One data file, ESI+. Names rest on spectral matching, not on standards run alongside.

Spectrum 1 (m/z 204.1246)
(95.0855,15)[C7H11+ loss of C2H7NO4] (123.0811,43)[C8H11O+ loss of CH7NO3] (151.0769,36)[C9H11O2+ loss of 2 H2O + NH3] (156.0559,6) (167.1086,9) (169.0870,70)[C9H13O3+ loss of H2O + NH3] (171.1013,6) (181.0547,6) (185.0892,9) (186.1089,6) (187.0981,100)[C9H15O4+ loss of NH3] (188.1015,8) (194.0568,7) (204.1256,12)[C9H18NO4+ (precursor)]
ID: Likely formula C9H14O4 ([M+NH4]+, ion C9H18NO4+). Confidence 0.93. Retention time: 2.1 min.

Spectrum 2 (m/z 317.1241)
(105.0337,17)[C7H5O+] (149.0608,100)[C9H9O2+ loss of C5H12O6] (150.0643,28) (167.0697,32) (178.0621,19) (182.0587,45) (194.0588,74) (197.0819,75)[C10H13O4+ loss of C4H8O4] (209.0809,83)[C11H13O4+ loss of C3H8O4] (227.0900,35) (235.0986,20)[C13H15O4+ loss of CH6O4] (251.0914,38)[C13H15O5+ loss of CH6O3] (263.0937,38)[C14H15O5+ loss of 3 H2O] (281.1044,62)[C14H17O6+ loss of 2 H2O]
ID: Ion formula C14H21O8+; adduct and structure open. Possibly formed in the source. Confidence 0.98. Retention time: 2.2 min.

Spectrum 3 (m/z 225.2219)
(81.0702,46)[C6H9+ loss of C9H20O] (82.0723,27) (83.0864,28)[C6H11+ loss of C9H18O] (85.1028,100)[C6H13+ loss of C9H16O] (95.0863,97)[C7H11+ loss of C8H18O] (96.0906,23) (97.1012,36)[C7H13+ loss of C8H16O] (99.1168,22)[C7H15+ loss of C8H14O] (109.1032,52)[C8H13+ loss of C7H16O] (111.1188,33)[C8H15+ loss of C7H14O] (123.1166,46)[C9H15+ loss of C6H14O] (127.1361,15) (151.0764,15) (207.2134,19)[C15H27+ loss of H2O]
ID: Ion formula C15H29O+; adduct and structure open. Confidence 1.00. Retention time: 7.3 min.

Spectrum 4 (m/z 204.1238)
(95.0856,7)[C7H11+ loss of C2H7NO4] (105.0692,7)[C8H9+ loss of CH9NO4] (123.0834,24) (130.0175,5) (141.0915,6)[C8H13O2+ loss of CH5NO2] (153.1046,5) (169.0861,37)[C9H13O3+ loss of H2O + NH3] (170.0853,8) (171.0284,5) (171.1021,5) (187.0981,100)[C9H15O4+ loss of NH3] (188.1040,15) (188.1428,8) (204.1265,11)[C9H18NO4+ (precursor)]
ID: Likely formula C9H14O4 ([M+NH4]+, ion C9H18NO4+). Confidence 0.93. Retention time: 2.2 min.
Ranked candidates for C9H14O4 [M+NH4]+: 5-(2-Methylpropyl)tetrahydro-2-oxo-3-furancarboxylic acid, CC(C)CC1CC(C(=O)O)C(=O)O1, p=0.12; 5-Butyltetrahydro-2-oxo-3-furancarboxylic acid, CCCCC1CC(C(=O)O)C(=O)O1, p=0.05; 3-(Carboxymethyl)-2,2-dimethylcyclobutanecarboxylic acid, CC1(C)C(CC(=O)O)CC1C(=O)O, p=0.03; 4-butyl-5-oxooxolane-2-carboxylic acid, CCCCC1CC(C(=O)O)OC1=O, p=0.03; other, p=0.77

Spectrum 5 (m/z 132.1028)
(86.0970,55)[C5H12N+ loss of CH2O2] (87.0971,17) (90.0565,44)[C3H8NO2+ loss of C3H6] (90.0709,16) (94.0670,13) (112.0160,10) (113.9622,12) (114.0535,11) (125.9667,9) (132.1022,100)[C6H14NO2+ (precursor)]
ID: Likely formula C6H13NO2 ([M+H]+, ion C6H14NO2+). Class: Carboxylic acids and derivatives. Confidence 0.95. Retention time: 7.0 min.

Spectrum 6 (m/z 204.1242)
(93.0740,11) (95.0319,9) (105.0727,9) (107.0483,8) (123.0802,38)[C8H11O+ loss of CH7NO3] (124.9162,8) (139.0753,32)[C8H11O2+ loss of CH7NO2] (141.0880,9) (151.0764,32)[C9H11O2+ loss of 2 H2O + NH3] (167.0716,22) (169.0872,24)[C9H13O3+ loss of H2O + NH3] (185.0888,10) (187.0965,100)[C9H15O4+ loss of NH3] (188.1015,16)
ID: Ion formula C9H18NO4+; adduct and structure open. Confidence 0.98. Retention time: 2.0 min.

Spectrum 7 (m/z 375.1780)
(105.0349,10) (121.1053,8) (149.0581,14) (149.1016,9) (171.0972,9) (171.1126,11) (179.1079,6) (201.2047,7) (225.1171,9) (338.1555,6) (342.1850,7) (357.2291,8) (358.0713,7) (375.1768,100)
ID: No annotation. Retention time: 4.8 min.

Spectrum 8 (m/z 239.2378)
(81.0713,36)[C6H9+ loss of C10H22O] (83.0844,50) (85.1020,50)[C6H13+ loss of C10H18O] (95.0861,100)[C7H11+ loss of C9H20O] (97.1022,21)[C7H13+ loss of C9H18O] (99.0842,10) (99.1163,30)[C7H15+ loss of C9H16O] (105.0335,15) (109.1010,56)[C8H13+ loss of C8H18O] (113.1317,11)[C8H17+ loss of C8H14O] (123.1163,24)[C9H15+ loss of C7H16O] (137.1317,22) (179.1803,16)[C13H23+ loss of C3H8O] (239.2378,48)[C16H31O+ (precursor)]
ID: Ion formula C16H31O+; adduct and structure open. Confidence 1.00. Retention time: 7.6 min.

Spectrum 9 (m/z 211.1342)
(95.0897,9) (99.0448,12)[C5H7O2+ loss of C7H12O] (105.0337,42)[C7H5O+ loss of C5H14O2] (113.0599,9)[C6H9O2+ loss of C6H10O] (149.0599,100)[C9H9O2+ loss of C3H10O] (149.1331,12)[C11H17+ loss of CH2O3] (150.0608,16) (153.0968,10) (167.0784,10) (167.1350,10) (175.1068,16) (193.1244,25)[C12H17O2+ loss of H2O] (195.1404,11) (211.1322,29)[C12H19O3+ (precursor)]
ID: Ion formula C12H19O3+; adduct and structure open. Confidence 0.96. Retention time: 4.4 min.

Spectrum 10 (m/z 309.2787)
(81.0697,17)[C6H9+] (93.0690,31)[C7H9+] (95.0859,27)[C7H11+] (109.1027,23)[C8H13+] (121.1034,32)[C9H13+ loss of C11H24O2] (123.1188,25)[C9H15+ loss of C11H22O2] (149.1348,16)[C11H17+ loss of C9H20O2] (163.1478,17)[C12H19+ loss of C8H18O2] (165.1629,19) (245.2261,100)[C18H29+ loss of C2H8O2] (246.2349,20) (263.2380,78)[C18H31O+ loss of C2H6O] (264.2381,30) (309.2794,34)[C20H37O2+ (precursor)]
ID: Level 3: C20H36O2 | [M+H]+ | FA 18:2 ethyl ester or isomer. Belongs to fatty acid ester. Retention time: 7.4 min.

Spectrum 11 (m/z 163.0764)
(97.8960,10) (99.8550,10) (103.0567,10)[C8H7+ loss of C2H4O2] (105.0349,24)[C7H5O+ loss of C3H6O] (119.0500,17)[C8H7O+ loss of C2H4O] (153.8408,12) (163.0762,100)[C10H11O2+ (precursor)]
ID: Likely formula C10H10O2 ([M+H]+, ion C10H11O2+). Confidence 0.97. Retention time: 5.7 min.
Ranked candidates for C10H10O2 [M+H]+: Benzoylacetone, CC(=O)CC(=O)c1ccccc1, p=0.39; Spiro[bicyclo[4.2.0]octa-1,3,5-triene-7,2'-[1,3]dioxolane], c1ccc2c(c1)CC21OCCO1, p=0.06; Allyl benzoate, C=CCOC(=O)c1ccccc1, p=0.05; other, p=0.50

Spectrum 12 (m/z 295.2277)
(93.0696,7)[C7H9+] (107.0868,9)[C8H11+ loss of C10H20O3] (125.0971,10)[C8H13O+ loss of C10H18O2] (133.1012,13)[C10H13+ loss of C8H18O3] (135.1172,6)[C10H15+ loss of C8H16O3] (151.1097,22) (161.1320,9) (199.1418,6) (242.1954,7) (259.2041,7) (277.2172,100)[C18H29O2+ loss of H2O] (278.2243,11) (279.2351,8) (295.2265,17)[C18H31O3+ (precursor)]
ID: Ion formula C18H31O3+; adduct and structure open. Confidence 1.00. Retention time: 6.2 min.

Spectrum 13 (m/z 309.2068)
(109.1016,12)[C8H13+] (165.0921,72)[C10H13O2+ loss of C8H16O2] (175.1142,8)[C12H15O+ loss of C6H14O3] (179.1089,29)[C11H15O2+ loss of C7H14O2] (192.1386,9) (193.1236,43)[C12H17O2+ loss of C6H12O2] (205.1591,7)[C14H21O+ loss of C4H8O3] (245.1922,18)[C17H25O+ loss of CH2O2 + H2O] (263.2032,8)[C17H27O2+ loss of CH2O2] (264.2099,7) (291.1967,100)[C18H27O3+ loss of H2O] (292.1977,17) (293.2164,8) (309.2050,17)
ID: Ion formula C18H29O4+; adduct and structure open. Confidence 1.00. Retention time: 5.8 min.

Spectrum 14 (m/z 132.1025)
(86.0967,41)[C5H12N+ loss of CH2O2] (86.8644,2) (110.0532,4) (111.0209,9) (112.0160,8) (115.9658,5) (116.9828,8) (126.9548,7) (132.1019,100)[C6H14NO2+ (precursor)]
ID: Likely formula C6H13NO2 ([M+H]+, ion C6H14NO2+). Class: Carboxylic acids and derivatives. Confidence 0.96. Retention time: 8.1 min.
Ranked candidates for C6H13NO2 [M+H]+: Leucine, CC(C)CC(N)C(=O)O, p=0.24; Isoleucine, CCC(C)C(N)C(=O)O, p=0.10; other, p=0.66

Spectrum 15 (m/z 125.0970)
(79.0536,8)[C6H7+ loss of C2H6O] (80.0572,6) (83.0535,6) (84.9614,6) (97.1013,28)[C7H13+ loss of CO] (107.0872,17)[C8H11+ loss of H2O] (108.0336,7) (108.0864,8) (111.9426,9) (113.9964,7) (125.0973,100)[C8H13O+ (precursor)]
ID: Ion formula C8H13O+; adduct and structure open. Confidence 0.96. Retention time: 2.7 min.
Ranked candidates for C8H12O [M+H]+: 5-Methyl-3-methylene-5-hexen-2-one, C=C(C)CC(=C)C(C)=O, p=0.10; 6-methylcyclohexene-1-carbaldehyde, CC1CCCC=C1C=O, p=0.05; 2E,7-Octadienal, C=CCCCC=CC=O, p=0.04; other, p=0.81

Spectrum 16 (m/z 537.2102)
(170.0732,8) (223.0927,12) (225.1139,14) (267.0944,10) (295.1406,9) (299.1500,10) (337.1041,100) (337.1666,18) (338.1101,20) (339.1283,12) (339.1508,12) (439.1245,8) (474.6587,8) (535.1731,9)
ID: No annotation. Retention time: 1.7 min.

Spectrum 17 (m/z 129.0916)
(83.0875,34)[C6H11+ loss of CH2O2] (84.0875,18) (88.0749,16) (110.9855,7) (111.0808,50)[C7H11O+ loss of H2O] (112.0204,22) (113.0601,21)[C6H9O2+ loss of CH4] (113.1151,15) (129.0909,100)[C7H13O2+ (precursor)]
ID: Likely formula C7H12O2 ([M+H]+, ion C7H13O2+). Confidence 0.92. Retention time: 2.1 min.
Ranked candidates for C7H12O2 [M+H]+: CC1CCC(=O)OC1C, p=0.25; 5-propyloxolan-2-one, CCCC1CCC(=O)O1, p=0.08; 3-methylcyclohexene-1,2-diol, CC1CCCC(O)=C1O, p=0.06; other, p=0.61

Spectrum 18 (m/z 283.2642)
(115.0774,18)[C6H11O2+ loss of C12H24] (121.1006,18)[C9H13+ loss of C9H22O2] (125.0963,24)[C8H13O+ loss of C10H22O] (127.1484,17)[C9H19+ loss of C9H16O2] (135.1155,25) (139.1120,34)[C9H15O+ loss of C9H20O] (149.1333,17)[C11H17+ loss of C7H18O2] (157.1238,30)[C9H17O2+ loss of C9H18] (167.1444,22)[C11H19O+ loss of C7H16O] (177.1641,26) (191.1790,26) (247.2426,58)[C18H31+ loss of 2 H2O] (265.2545,100)[C18H33O+ loss of H2O] (283.2629,33)[C18H35O2+ (precursor)]
ID: Ion formula C18H35O2+; adduct and structure open. Confidence 1.00. Retention time: 7.8 min.

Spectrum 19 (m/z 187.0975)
(83.0861,6)[C6H11+ loss of C3H4O4] (95.0868,20)[C7H11+ loss of C2H4O4] (105.0696,7)[C8H9+ loss of CH6O4] (111.0806,7)[C7H11O+ loss of C2H4O3] (123.0812,65)[C8H11O+ loss of CH2O2 + H2O] (124.0850,13) (125.0968,9)[C8H13O+ loss of CH2O3] (141.0909,16)[C8H13O2+ loss of CH2O2] (142.0943,8) (151.0751,96)[C9H11O2+ loss of 2 H2O] (152.0798,12) (169.0875,85)[C9H13O3+ loss of H2O] (170.0923,11) (187.0981,100)[C9H15O4+ (precursor)]
ID: Ion formula C9H15O4+; adduct and structure open. Confidence 0.97. Retention time: 2.2 min.

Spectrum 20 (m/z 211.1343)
(93.0745,19) (95.0502,18)[C6H7O+ loss of C6H12O2] (99.0441,28)[C5H7O2+ loss of C7H12O] (105.0346,57)[C7H5O+ loss of C5H14O2] (106.0390,18) (127.0784,19) (133.1026,26)[C10H13+ loss of C2H6O3] (135.0813,21)[C9H11O+ loss of C3H8O2] (149.0604,100)[C9H9O2+ loss of C3H10O] (153.0919,46)[C9H13O2+ loss of C3H6O] (169.1245,36)[C10H17O2+ loss of C2H2O] (170.1249,28) (193.1549,19) (211.1348,66)[C12H19O3+ (precursor)]
ID: Ion formula C12H19O3+; adduct and structure open. Confidence 0.96. Retention time: 2.2 min.

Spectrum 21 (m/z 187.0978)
(95.0875,23)[C7H11+ loss of C2H4O4] (101.0250,10)[C4H5O3+ loss of C5H10O] (105.0690,9) (123.0820,99)[C8H11O+ loss of CH2O2 + H2O] (124.0862,8) (141.0927,38)[C8H13O2+ loss of CH2O2] (142.0966,9) (151.0757,33)[C9H11O2+ loss of 2 H2O] (153.0908,11) (169.0858,73)[C9H13O3+ loss of H2O] (169.1171,8) (170.0866,8) (171.1040,11) (187.0976,100)[C9H15O4+ (precursor)]
ID: Ion formula C9H15O4+; adduct and structure open. Confidence 1.00. Retention time: 2.3 min.

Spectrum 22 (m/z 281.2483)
(83.0857,22)[C6H11+ loss of C12H22O2] (95.0866,29)[C7H11+ loss of C11H22O2] (97.1019,54)[C7H13+ loss of C11H20O2] (111.1188,35)[C8H15+ loss of C10H18O2] (125.1328,35)[C9H17+ loss of C9H16O2] (133.1010,38)[C10H13+ loss of C8H20O2] (137.1318,21) (161.1339,25) (181.1585,26)[C12H21O+ loss of C6H12O] (193.1603,29)[C13H21O+ loss of C5H12O] (211.1678,21) (245.2275,100)[C18H29+ loss of 2 H2O] (263.2376,85)[C18H31O+ loss of H2O] (281.2469,38)[C18H33O2+ (precursor)]
ID: Ion formula C18H33O2+; adduct and structure open. Class: Fatty Acyls. Confidence 1.00. Retention time: 6.1 min.

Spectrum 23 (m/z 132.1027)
(86.0964,83)[C5H12N+ loss of CH2O2] (104.0640,19) (128.8682,17) (132.1015,100)[C6H14NO2+ (precursor)]
ID: Likely formula C6H13NO2 ([M+H]+, ion C6H14NO2+). Class: Carboxylic acids and derivatives. Confidence 0.92. Retention time: 5.8 min.
Ranked candidates for C6H13NO2 [M+H]+: Isoleucine, CCC(C)C(N)C(=O)O, p=0.26; Leucine, CC(C)CC(N)C(=O)O, p=0.05; other, p=0.69

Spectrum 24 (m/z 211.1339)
(95.0473,10) (105.0344,41)[C7H5O+ loss of C5H14O2] (107.0503,11)[C7H7O+ loss of C5H12O2] (113.0961,9)[C7H13O+ loss of C5H6O2] (149.0595,100)[C9H9O2+ loss of C3H10O] (150.0649,26) (175.0993,10) (177.1078,9) (188.0797,10) (193.1278,23) (197.0868,10) (200.1136,11) (208.0813,10) (211.1345,37)[C12H19O3+ (precursor)]
ID: Ion formula C12H19O3+; adduct and structure open. Confidence 0.95. Retention time: 4.5 min.

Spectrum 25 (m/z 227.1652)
(99.0439,17)[C5H7O2+ loss of C8H16O] (109.1017,40)[C8H13+ loss of C5H10O3] (123.0811,14)[C8H11O+ loss of C5H12O2] (127.1125,66)[C8H15O+ loss of C5H8O2] (133.1014,9)[C10H13+ loss of C3H10O3] (149.0625,13) (151.1118,17)[C10H15O+ loss of C3H8O2] (167.1477,17) (169.1218,11) (173.1344,11)[C13H17+ loss of 3 H2O] (191.1452,15)[C13H19O+ loss of 2 H2O] (209.1548,100)[C13H21O2+ loss of H2O] (210.1570,22) (227.1651,80)[C13H23O3+ (precursor)]
ID: Ion formula C13H23O3+; adduct and structure open. Confidence 1.00. Retention time: 2.9 min.

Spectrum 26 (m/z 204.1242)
(95.0842,6) (105.0694,7)[C8H9+ loss of CH9NO4] (106.0469,9) (123.0817,33)[C8H11O+ loss of CH7NO3] (124.0851,9) (141.0910,21)[C8H13O2+ loss of CH5NO2] (151.0763,16)[C9H11O2+ loss of 2 H2O + NH3] (151.1019,6) (159.0997,13) (169.0871,25)[C9H13O3+ loss of H2O + NH3] (170.0847,6) (187.0983,100)[C9H15O4+ loss of NH3] (188.1346,7) (204.1268,11)[C9H18NO4+ (precursor)]
ID: Likely formula C9H14O4 ([M+NH4]+, ion C9H18NO4+). Confidence 0.93. Retention time: 2.3 min.
Ranked candidates for C9H14O4 [M+NH4]+: 5-(2-Methylpropyl)tetrahydro-2-oxo-3-furancarboxylic acid, CC(C)CC1CC(C(=O)O)C(=O)O1, p=0.12; 5-Butyltetrahydro-2-oxo-3-furancarboxylic acid, CCCCC1CC(C(=O)O)C(=O)O1, p=0.05; 3-(Carboxymethyl)-2,2-dimethylcyclobutanecarboxylic acid, CC1(C)C(CC(=O)O)CC1C(=O)O, p=0.03; 4-butyl-5-oxooxolane-2-carboxylic acid, CCCCC1CC(C(=O)O)OC1=O, p=0.03; other, p=0.77

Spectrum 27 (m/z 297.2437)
(95.0863,15)[C7H11+] (107.0877,11)[C8H11+ loss of C10H22O3] (109.0999,20) (121.1012,12)[C9H13+ loss of C9H20O3] (127.1115,29)[C8H15O+ loss of C10H18O2] (133.0663,15)[C9H9O+ loss of C9H24O2] (135.1204,12) (163.1133,10)[C11H15O+ loss of C7H18O2] (233.2280,12)[C17H29+ loss of CH2O2 + H2O] (261.2245,34)[C18H29O+ loss of 2 H2O] (262.2240,9) (279.2326,100)[C18H31O2+ loss of H2O] (280.2357,17) (297.2406,16)
ID: Ion formula C18H33O3+; adduct and structure open. Confidence 0.99. Retention time: 4.9 min.

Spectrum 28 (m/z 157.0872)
(83.0863,100)[C6H11+ loss of C2H2O3] (87.0796,6)[C5H11O+ loss of C3H2O2] (93.0702,6)[C7H9+ loss of CH2O2 + H2O] (106.9062,4) (111.0379,4) (111.0805,74)[C7H11O+ loss of CH2O2] (112.0830,14) (112.9566,5) (113.0960,9)[C7H13O+ loss of CO2] (114.0154,4) (129.0913,15)[C7H13O2+ loss of CO] (139.0755,17)[C8H11O2+ loss of H2O] (140.0802,7) (157.0883,36)[C8H13O3+ (precursor)]
ID: Ion formula C8H13O3+; adduct and structure open. Confidence 1.00. Retention time: 2.6 min.

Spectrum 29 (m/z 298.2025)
(76.0394,35)[C2H6NO2+] (95.0868,14)[C7H11+] (107.0858,28)[C8H11+ loss of C8H17NO4] (121.1029,18)[C9H13+ loss of C7H15NO4] (147.1170,22)[C11H15+ loss of C5H13NO4] (165.1293,25)[C11H17O+ loss of C5H11NO3] (183.1013,14)[C10H15O3+ loss of C6H13NO] (187.1498,46)[C14H19+ loss of C2H9NO4] (205.1598,49)[C14H21O+ loss of C2H7NO3] (223.1693,24)[C14H23O2+ loss of C2H5NO2] (240.1604,100)[C13H22NO3+ loss of C3H6O] (241.1666,18) (280.1911,47)[C16H26NO3+ loss of H2O] (298.2041,33)[C16H28NO4+ (precursor)]
ID: Likely formula C16H27NO4 ([M+H]+, ion C16H28NO4+). Confidence 0.82. Retention time: 3.0 min.

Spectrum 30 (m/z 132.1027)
(86.0964,52)[C5H12N+ loss of CH2O2] (95.0629,12) (96.8917,10) (99.9902,8) (100.0280,10) (114.1558,5) (132.1040,100)[C6H14NO2+ (precursor)]
ID: Likely formula C6H13NO2 ([M+H]+, ion C6H14NO2+). Class: Carboxylic acids and derivatives. Confidence 0.96. Retention time: 4.7 min.
Ranked candidates for C6H13NO2 [M+H]+: Isoleucine, CCC(C)C(N)C(=O)O, p=0.14; Leucine, CC(C)CC(N)C(=O)O, p=0.05; other, p=0.81

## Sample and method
Sample origin: Homo sapiens
MS platform: maXis
Study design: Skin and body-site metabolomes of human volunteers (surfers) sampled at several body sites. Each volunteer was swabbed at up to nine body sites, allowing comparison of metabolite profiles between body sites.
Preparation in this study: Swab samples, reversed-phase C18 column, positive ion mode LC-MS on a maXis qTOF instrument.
Method: C18 column, positive mode, maXis
Material: swab, ear
Data set: Surferbiome Morocco
Keywords: surferbiome, americangut
MassIVE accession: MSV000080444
